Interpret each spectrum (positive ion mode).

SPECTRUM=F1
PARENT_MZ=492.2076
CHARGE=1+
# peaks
(71.0494 1085) (C4H7O+)
(97.0285 212)
(113.0596 390)
(127.0390 223)
(127.0754 1847) (C7H11O2+)
(131.0702 686) (C6H11O3+)
(145.0859 10000) (C7H13O3+)
(146.0893 694)
(191.0912 426) (C8H15O5+)
(249.0760 244)
(275.1119 312)
(283.1514 218)
$$$$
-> C21H34NO12+; most likely C21H30O12 as [M+NH4]+. No structure assigned. Elutes at 2.3 min.

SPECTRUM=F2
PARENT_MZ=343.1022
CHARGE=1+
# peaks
(59.0496 523) (C3H7O+)
(74.0967 517)
(81.0336 778) (C5H5O+)
(85.0285 568) (C4H5O2+)
(95.0491 461) (C6H7O+)
(95.0855 484) (C7H11+)
(99.0440 1311) (C5H7O2+)
(105.0335 1942) (C7H5O+)
(109.0648 443) (C7H9O+)
(123.0802 518) (C8H11O+)
(127.0753 1360) (C7H11O2+)
(135.0442 502) (C8H7O2+)
(140.0467 518)
(141.0909 477) (C8H13O2+)
(155.0705 601) (C8H11O3+)
(163.0753 2971) (C10H11O2+)
(181.0494 10000) (C9H9O4+)
(182.0530 977)
(281.1741 703)
(291.1583 555)
(309.1689 558)
(325.0919 573) (C15H17O8+)
$$$$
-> Best ion formula, uncertain: C15H19O9+. Elutes at 2.4 min.
Chance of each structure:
  COc1cc(C(=O)OCC2OC(O)C(O)C(O)C2O)cc(OC)c1O as [M+H-H2O]+, p=0.44
  Benzoic acid + 1O, 2MeO, O-Hex, COc1cc(C(=O)OC2OC(CO)C(O)C(O)C2O)cc(OC)c1O as [M+H-H2O]+, p=0.05
  COc1cc2cc(OC)c1OC1OC(COC2=O)C(O)C(O)C1O as [M+H]+, p=0.03
  something else, p=0.48

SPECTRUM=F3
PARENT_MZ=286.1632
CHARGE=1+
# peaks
(85.0285 4104) (C4H5O2+)
(97.0648 1333) (C6H9O+)
(101.0598 1816) (C5H9O2+)
(111.0804 986) (C7H11O+)
(123.0804 945) (C8H11O+)
(125.0597 10000) (C7H9O2+)
(126.0630 803)
(127.0753 3359) (C7H11O2+)
(129.0546 997) (C6H9O3+)
(139.0753 1526) (C8H11O2+)
(163.1117 1636) (C11H15O+)
(181.1222 1486) (C11H17O2+)
(205.1222 938) (C13H17O2+)
(209.1172 5835) (C12H17O3+)
(215.1066 816) (C14H15O2+)
(233.1173 1333) (C14H17O3+)
(249.1850 851)
(251.1276 8052) (C14H19O4+)
(252.1311 1349)
(269.1380 9624) (C14H21O5+)
(270.1415 1704)
(286.1647 1227) (C14H24NO5+ precursor)
$$$$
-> acylcarnitine; CAR 7:2;O; C14H23NO5; [M+H]+. Only the carbons, unsaturation and extra oxygens of the chain are known. Elutes at 2.4 min.

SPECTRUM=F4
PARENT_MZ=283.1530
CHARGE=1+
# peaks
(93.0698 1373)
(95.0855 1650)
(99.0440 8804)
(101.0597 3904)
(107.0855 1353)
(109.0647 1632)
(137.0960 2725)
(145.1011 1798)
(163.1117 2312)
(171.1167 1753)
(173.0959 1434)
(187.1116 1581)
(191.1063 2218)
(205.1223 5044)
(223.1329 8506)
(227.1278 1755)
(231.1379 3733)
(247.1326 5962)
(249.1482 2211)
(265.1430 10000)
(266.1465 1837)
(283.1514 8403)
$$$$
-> No confident match or formula. Elutes at 2.5 min.

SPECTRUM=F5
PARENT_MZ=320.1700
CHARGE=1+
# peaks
(59.0496 500) (C3H7O+)
(71.0494 298)
(79.0544 411) (C6H7+)
(81.0700 2146) (C6H9+)
(93.0699 386)
(95.0493 331)
(95.0855 936) (C7H11+)
(97.0649 356)
(99.0440 299)
(105.0699 378)
(107.0854 462) (C8H11+)
(109.0647 279)
(109.1012 437) (C8H13+)
(123.0804 10000) (C8H11O+)
(124.0838 886)
(125.0961 429) (C8H13O+)
(137.0959 406) (C9H13O+)
(141.0907 361)
(183.1015 3972) (C10H15O3+)
(184.1048 516)
(187.0751 265)
(225.1483 260)
$$$$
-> C14H26NO7+; most likely C14H22O7 as [M+NH4]+. No structure assigned. Elutes at 2.6 min.
Chance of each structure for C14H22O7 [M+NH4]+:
  (3,4-diacetyloxy-5,6-dimethyloxan-2-yl)methyl acetate, CC(=O)OCC1OC(C)C(C)C(OC(C)=O)C1OC(C)=O, p=0.10
  CC(=O)OCC1OC(C)C(OC(C)=O)C(OC(C)=O)C1C, p=0.03
  something else, p=0.87

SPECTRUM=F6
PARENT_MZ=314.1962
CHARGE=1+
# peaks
(69.0338 545) (C4H5O+)
(71.0494 503) (C4H7O+)
(81.0700 484) (C6H9+)
(93.0697 493) (C7H9+)
(95.0855 654) (C7H11+)
(97.0284 545) (C5H5O2+)
(99.0440 623) (C5H7O2+)
(105.0335 1466) (C7H5O+)
(107.0854 926) (C8H11+)
(121.1010 466) (C9H13+)
(123.0804 470) (C8H11O+)
(125.0596 832) (C7H9O2+)
(125.0960 2031) (C8H13O+)
(127.1115 551) (C8H15O+)
(143.1065 477) (C8H15O2+)
(149.0597 10000) (C9H9O2+)
(155.1066 406) (C9H15O2+)
(163.1117 494) (C11H15O+)
(191.1063 515)
(209.1171 3835) (C12H17O3+)
(210.1205 706)
(295.1893 620)
$$$$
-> Ion formula C16H28NO5+; adduct and structure open. This ion alone may not settle the call. Elutes at 2.8 min.

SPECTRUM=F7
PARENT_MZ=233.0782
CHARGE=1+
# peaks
(80.0495 346)
(81.0700 461) (C6H9+)
(93.0697 237) (C7H9+)
(95.0855 475) (C7H11+)
(99.0439 266) (C5H7O2+)
(105.0695 421) (C8H9+)
(107.0854 237) (C8H11+)
(109.1011 238) (C8H13+)
(123.0803 905) (C8H11O+)
(141.0906 388) (C8H13O2+)
(145.0649 932) (C10H9O+)
(145.1008 353)
(151.0755 1678) (C9H11O2+)
(173.0962 233)
(173.1322 269)
(175.1112 278)
(187.0749 478)
(197.1168 359)
(215.0701 1388)
(215.1273 344)
(216.0735 245)
(233.0783 10000) (C11H14NaO4+ precursor)
$$$$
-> C11H14NaO4+; most likely C11H14O4 as [M+Na]+. No structure assigned. Elutes at 2.8 min.
Chance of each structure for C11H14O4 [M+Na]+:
  COc1ccc(CCC(=O)O)cc1OC, p=0.13
  something else, p=0.87

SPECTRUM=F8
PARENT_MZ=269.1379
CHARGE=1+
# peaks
(67.0546 2256) (C5H7+)
(71.0495 2305) (C4H7O+)
(79.0543 2432) (C6H7+)
(81.0700 2903) (C6H9+)
(91.0542 2725) (C7H7+)
(93.0698 3181) (C7H9+)
(95.0492 3848) (C6H7O+)
(95.0855 2935) (C7H11+)
(99.0804 2167) (C6H11O+)
(105.0336 1957) (C7H5O+)
(105.0699 2605) (C8H9+)
(107.0855 6865) (C8H11+)
(109.1012 2089) (C8H13+)
(121.1012 2539) (C9H13+)
(123.0805 2454) (C8H11O+)
(131.0855 10000) (C10H11+)
(149.0961 9995) (C10H13O+)
(163.0754 2534) (C10H11O2+)
(165.1274 3787) (C11H17O+)
(233.1531 1981)
(251.1638 2211)
(251.1997 2026)
$$$$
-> C14H21O5+; most likely C14H20O5 as [M+H]+. No structure assigned. Elutes at 2.9 min.

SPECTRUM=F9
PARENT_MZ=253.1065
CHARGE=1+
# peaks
(70.0654 260)
(87.0441 4331) (C4H7O2+)
(97.0648 421) (C6H9O+)
(105.0335 3811) (C7H5O+)
(115.0753 1710) (C6H11O2+)
(149.0597 10000) (C9H9O2+)
(150.0630 1048)
(163.0753 3228) (C10H11O2+)
$$$$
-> C13H17O5+; most likely C13H16O5 as [M+H]+. No structure assigned. Elutes at 3.1 min.

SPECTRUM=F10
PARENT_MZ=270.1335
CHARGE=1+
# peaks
(69.0702 758) (C5H9+)
(81.0700 726) (C6H9+)
(83.0856 655) (C6H11+)
(87.0441 3850) (C4H7O2+)
(93.0698 370)
(95.0855 868) (C7H11+)
(97.1011 811) (C7H13+)
(99.0804 352)
(105.0335 903) (C7H5O+)
(107.0854 481) (C8H11+)
(109.1011 555) (C8H13+)
(111.1168 334)
(121.1010 374)
(125.0959 573) (C8H13O+)
(133.1011 355)
(135.1165 338)
(147.1167 379)
(149.0597 10000) (C9H9O2+)
(150.0630 1154)
(165.1273 370)
(217.1951 527)
(235.2053 440)
$$$$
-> C13H20NO5+; most likely C13H16O5 as [M+NH4]+. No structure assigned. Class: Benzene and substituted derivatives. Elutes at 3.1 min.
Chance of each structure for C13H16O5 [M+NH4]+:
  2-(2-acetyloxyethoxy)ethyl benzoate, CC(=O)OCCOCCOC(=O)c1ccccc1 (in silico), p=0.15
  2-hydroxyethyl 2-(2-phenyl-1,3-dioxolan-2-yl)acetate, O=C(CC1(c2ccccc2)OCCO1)OCCO, p=0.09
  something else, p=0.76

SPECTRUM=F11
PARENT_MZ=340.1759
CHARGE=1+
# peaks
(85.0649 854) (C5H9O+)
(93.0699 209)
(95.0856 270)
(99.0440 1453) (C5H7O2+)
(105.0335 1593) (C7H5O+)
(109.0647 258)
(109.1012 201)
(113.0597 806) (C6H9O2+)
(123.0803 211)
(137.0598 253)
(149.0597 10000) (C9H9O2+)
(150.0631 595)
(153.0909 255)
(157.0860 1871) (C8H13O3+)
(163.0751 286)
(305.1741 308)
$$$$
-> C17H26NO6+; most likely C17H22O6 as [M+NH4]+. No structure assigned. Class: Benzene and substituted derivatives. Elutes at 3.2 min.
Chance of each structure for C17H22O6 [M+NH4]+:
  CC(=O)CCCC(=O)OCCOCCOC(=O)c1ccccc1 (in silico), p=0.16
  something else, p=0.84

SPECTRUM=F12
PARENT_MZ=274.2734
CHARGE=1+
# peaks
(57.0704 345) (C4H9+)
(69.0702 349) (C5H9+)
(81.0700 646) (C6H9+)
(88.0757 656) (C4H10NO+)
(93.0699 432) (C7H9+)
(95.0855 705) (C7H11+)
(97.0649 455) (C6H9O+)
(99.0804 407) (C6H11O+)
(106.0862 463) (C4H12NO2+)
(107.0853 360) (C8H11+)
(109.0649 384)
(109.1012 356) (C8H13+)
(119.0855 406)
(123.0803 437)
(133.1009 467)
(135.0806 459)
(145.1011 388)
(147.1165 472)
(149.0962 392)
(159.0805 378)
(256.2635 817) (C16H34NO+)
(274.2737 10000) (C16H36NO2+ precursor)
$$$$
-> Best ion formula, uncertain: C16H36NO2+. Elutes at 3.3 min.

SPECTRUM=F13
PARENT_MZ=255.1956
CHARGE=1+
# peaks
(57.0703 1935) (C4H9+)
(71.0493 1083) (C4H7O+)
(81.0700 1843) (C6H9+)
(93.0698 1085) (C7H9+)
(95.0855 1605) (C7H11+)
(99.0803 1001) (C6H11O+)
(107.0855 10000) (C8H11+)
(109.1012 3872) (C8H13+)
(121.1010 1530) (C9H13+)
(125.0960 3228) (C8H13O+)
(127.1116 1600) (C8H15O+)
(135.1164 1283) (C10H15+)
(145.1011 1184)
(151.1115 2140) (C10H15O+)
(153.0909 2527) (C9H13O2+)
(163.1116 1429)
(181.0858 6616)
(199.0961 1978)
(201.1638 1033) (C15H21+)
(227.1277 1866)
(237.1489 1747)
(237.1847 2588) (C15H25O2+)
$$$$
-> C15H27O3+; most likely C15H26O3 as [M+H]+. No structure assigned. Elutes at 3.5 min.

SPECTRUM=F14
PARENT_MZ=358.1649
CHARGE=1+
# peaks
(69.0702 1356) (C5H9+)
(71.0858 1979) (C5H11+)
(81.0700 2426) (C6H9+)
(93.0698 1981) (C7H9+)
(95.0855 2708) (C7H11+)
(97.0647 1497) (C6H9O+)
(99.0442 1229) (C5H7O2+)
(99.0805 2007) (C6H11O+)
(105.0335 2852) (C7H5O+)
(107.0855 2166) (C8H11+)
(109.1012 1672) (C8H13+)
(119.0855 1240) (C9H11+)
(121.1013 1299) (C9H13+)
(123.0802 2395) (C8H11O+)
(125.0961 2983) (C8H13O+)
(137.0958 1311) (C9H13O+)
(141.0909 2053) (C8H13O2+)
(147.0439 3054) (C9H7O2+)
(149.0597 10000) (C9H9O2+)
(153.0911 1456) (C9H13O2+)
(167.0703 1464) (C9H11O3+)
(187.0964 1621) (C9H15O4+)
$$$$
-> Best ion formula, uncertain: C20H24NO5+. Elutes at 3.6 min.

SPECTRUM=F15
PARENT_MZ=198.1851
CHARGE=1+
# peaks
(55.0547 137) (C4H7+)
(57.0704 176) (C4H9+)
(67.0546 72) (C5H7+)
(69.0702 841) (C5H9+)
(71.0496 83) (C4H7O+)
(71.0858 183) (C5H11+)
(74.0967 326) (C4H12N+)
(81.0701 132) (C6H9+)
(83.0857 143) (C6H11+)
(85.0650 74) (C5H9O+)
(86.0602 1498) (C4H8NO+)
(93.0699 94) (C7H9+)
(95.0855 102) (C7H11+)
(97.0648 70) (C6H9O+)
(97.1011 76) (C7H13+)
(100.0757 93) (C5H10NO+)
(107.0855 85) (C8H11+)
(109.1009 76) (C8H13+)
(111.1169 545) (C8H15+)
(121.1011 90) (C9H13+)
(170.1779 70)
(198.1852 10000) (C12H24NO+ precursor)
$$$$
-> C12H24NO+; most likely C12H23NO as [M+H]+. No structure assigned. Elutes at 3.7 min.

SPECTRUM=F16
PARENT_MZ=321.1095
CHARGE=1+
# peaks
(55.0547 166) (C4H7+)
(57.0703 207) (C4H9+)
(69.0702 163) (C5H9+)
(71.0859 199) (C5H11+)
(81.0700 256) (C6H9+)
(83.0493 240) (C5H7O+)
(89.0234 688) (C3H5O3+)
(93.0699 167) (C7H9+)
(95.0854 223) (C7H11+)
(99.0806 237) (C6H11O+)
(105.0335 1013) (C7H5O+)
(109.1012 206) (C8H13+)
(123.1165 173)
(127.0751 213) (C7H11O2+)
(139.0755 247) (C8H11O2+)
(149.0598 1395) (C9H9O2+)
(154.1228 177)
(197.1896 230)
(279.1569 234)
(299.1525 218)
(303.1946 214)
(321.1096 10000) (C18H18NaO4+ precursor)
$$$$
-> C18H18NaO4+; most likely C18H18O4 as [M+Na]+. No structure assigned. This ion alone may not settle the call. Elutes at 3.8 min.

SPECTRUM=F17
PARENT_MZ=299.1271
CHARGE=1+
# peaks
(57.0704 852) (C4H9+)
(67.0546 520) (C5H7+)
(69.0702 789) (C5H9+)
(71.0858 449) (C5H11+)
(81.0700 923) (C6H9+)
(83.0857 948) (C6H11+)
(89.0598 378)
(91.0543 1313) (C7H7+)
(93.0700 409) (C7H9+)
(95.0855 1000) (C7H11+)
(97.1013 823) (C7H13+)
(105.0335 9121) (C7H5O+)
(106.0369 668)
(107.0856 383)
(109.1013 681) (C8H13+)
(111.1168 376)
(121.1010 470) (C9H13+)
(135.1168 365)
(147.1168 358)
(163.0754 10000) (C10H11O2+)
(164.0788 1054)
(281.2112 649)
$$$$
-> C18H19O4+; most likely C18H18O4 as [M+H]+. No structure assigned. Elutes at 3.8 min.

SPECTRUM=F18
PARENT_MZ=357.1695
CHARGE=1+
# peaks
(91.0541 286)
(105.0335 5361) (C7H5O+)
(105.0699 241)
(106.0369 354)
(119.0491 8096) (C8H7O+)
(120.0524 642)
(163.0754 8154) (C10H11O2+)
(164.0788 959)
(177.0910 10000) (C11H13O2+)
(178.0944 1179)
$$$$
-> C21H25O5+; most likely C21H24O5 as [M+H]+. No structure assigned. Elutes at 4.5 min.

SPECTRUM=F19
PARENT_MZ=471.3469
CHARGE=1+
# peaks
(81.0701 2178) (C6H9+)
(95.0855 3513) (C7H11+)
(107.0853 1327) (C8H11+)
(109.1011 2471) (C8H13+)
(121.1012 2510) (C9H13+)
(123.1167 1626) (C9H15+)
(133.1011 1494) (C10H13+)
(135.1168 2137) (C10H15+)
(147.1167 3699) (C11H15+)
(149.1323 1133) (C11H17+)
(161.1326 10000) (C12H17+)
(162.1356 1489)
(189.1636 1104) (C14H21+)
(191.1794 7773) (C14H23+)
(203.1795 1719) (C15H23+)
(221.1537 1335) (C14H21O2+)
(369.3148 2378)
(411.3254 7422) (C28H43O2+)
(412.3292 2627)
(427.3196 1239)
(453.3352 1326)
(471.3420 8740) (C30H47O4+ precursor)
$$$$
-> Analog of Ursolic acid 3-acetate (CC(=O)OC1CCC2(C)C(CCC3(C)C2CC=C2C4C(C)C(C)CCC4(C(=O)O)CCC23C)C1(C)C); mass difference -28.0313, -C2H4. So [M+H]+ of C30H46O4. Treat the relationship as a lead only. Elutes at 5.1 min.

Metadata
Organism or sample type: Homo sapiens
Mass spectrometer: Q Exactive
Study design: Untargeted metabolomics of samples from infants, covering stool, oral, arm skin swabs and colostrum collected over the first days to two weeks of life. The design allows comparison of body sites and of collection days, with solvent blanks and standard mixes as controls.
Material: oral cavity swab
Extract: ethanol-water (9:1)
Method: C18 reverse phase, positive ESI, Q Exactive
Time: day 3
Accession: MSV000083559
